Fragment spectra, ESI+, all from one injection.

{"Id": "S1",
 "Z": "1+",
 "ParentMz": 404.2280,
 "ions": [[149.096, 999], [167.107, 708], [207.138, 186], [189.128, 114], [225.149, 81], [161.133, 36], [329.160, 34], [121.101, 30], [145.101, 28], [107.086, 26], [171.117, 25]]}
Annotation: C19H34NO8+; most likely C19H30O8 as [M+NH4]+. No structure assigned. Observed at 243 s.
Possible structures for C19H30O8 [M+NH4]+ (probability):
CC(=O)CCC1=C(C)C(=O)C(OC2OC(CO)C(O)C(O)C2O)CC1(C)C: 0.10
not listed: 0.90

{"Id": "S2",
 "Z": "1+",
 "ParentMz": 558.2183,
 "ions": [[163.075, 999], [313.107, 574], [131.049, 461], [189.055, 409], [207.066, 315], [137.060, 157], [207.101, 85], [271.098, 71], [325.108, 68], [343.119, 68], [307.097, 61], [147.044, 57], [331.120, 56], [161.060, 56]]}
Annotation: C25H36NO13+; most likely C25H32O13 as [M+NH4]+. No structure assigned. Observed at 245 s.

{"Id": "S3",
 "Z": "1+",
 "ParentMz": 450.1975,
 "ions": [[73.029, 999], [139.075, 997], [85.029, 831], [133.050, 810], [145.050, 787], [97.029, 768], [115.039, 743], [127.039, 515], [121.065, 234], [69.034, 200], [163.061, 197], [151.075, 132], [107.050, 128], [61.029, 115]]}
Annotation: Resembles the [M+NH4]+ spectrum of Gaultherin (COC(=O)c1ccccc1OC1OC(COC2OCC(O)C(O)C2O)C(O)C(O)C1O, m/z 464.1763); the precursor differs by +H2 -O. That gives C19H28O11 ([M+NH4]+). Probably a carbonyl reduced to CH2; the site is not known. The link is tentative. Observed at 245 s.

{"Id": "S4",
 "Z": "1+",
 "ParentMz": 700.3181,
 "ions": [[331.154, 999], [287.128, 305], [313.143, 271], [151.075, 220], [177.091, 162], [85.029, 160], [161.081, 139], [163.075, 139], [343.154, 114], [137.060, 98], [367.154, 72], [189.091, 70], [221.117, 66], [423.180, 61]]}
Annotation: C33H50NO15+; most likely C33H46O15 as [M+NH4]+. No structure assigned. Likely class: 2-arylbenzofuran flavonoids. Observed at 269 s.

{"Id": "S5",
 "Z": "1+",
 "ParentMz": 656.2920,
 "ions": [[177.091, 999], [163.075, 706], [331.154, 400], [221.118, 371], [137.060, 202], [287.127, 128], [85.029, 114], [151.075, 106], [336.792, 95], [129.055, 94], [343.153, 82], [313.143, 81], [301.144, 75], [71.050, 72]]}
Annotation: C31H46NO14+; most likely C31H42O14 as [M+NH4]+. No structure assigned. Observed at 274 s.

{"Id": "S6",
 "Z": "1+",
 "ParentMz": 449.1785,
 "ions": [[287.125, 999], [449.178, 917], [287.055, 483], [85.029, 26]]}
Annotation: C21H30NaO9+; most likely C21H30O9 as [M+Na]+. No structure assigned. Observed at 275 s.

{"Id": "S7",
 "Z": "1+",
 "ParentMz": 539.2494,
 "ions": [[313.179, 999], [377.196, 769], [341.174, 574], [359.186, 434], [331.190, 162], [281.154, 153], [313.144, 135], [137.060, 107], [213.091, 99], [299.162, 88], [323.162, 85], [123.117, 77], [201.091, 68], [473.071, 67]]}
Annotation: Ion formula C27H39O11+; adduct and structure open. Observed at 277 s.

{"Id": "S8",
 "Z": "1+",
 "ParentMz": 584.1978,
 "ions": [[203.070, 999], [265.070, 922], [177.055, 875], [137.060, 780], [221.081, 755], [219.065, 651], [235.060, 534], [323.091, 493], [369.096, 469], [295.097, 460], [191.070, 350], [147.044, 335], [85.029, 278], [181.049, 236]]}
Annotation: C26H34NO14+; most likely C26H30O14 as [M+NH4]+. No structure assigned. Observed at 280 s.

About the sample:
Organism or sample type: Sequoiadendron giganteum
MS platform: Orbitrap Fusion
Study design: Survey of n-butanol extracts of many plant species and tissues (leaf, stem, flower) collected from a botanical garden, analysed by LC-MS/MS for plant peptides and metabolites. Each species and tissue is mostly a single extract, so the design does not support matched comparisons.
Material: leaf
Setting: botanical garden, adult live plants
Data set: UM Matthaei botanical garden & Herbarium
Keywords: Plant peptides
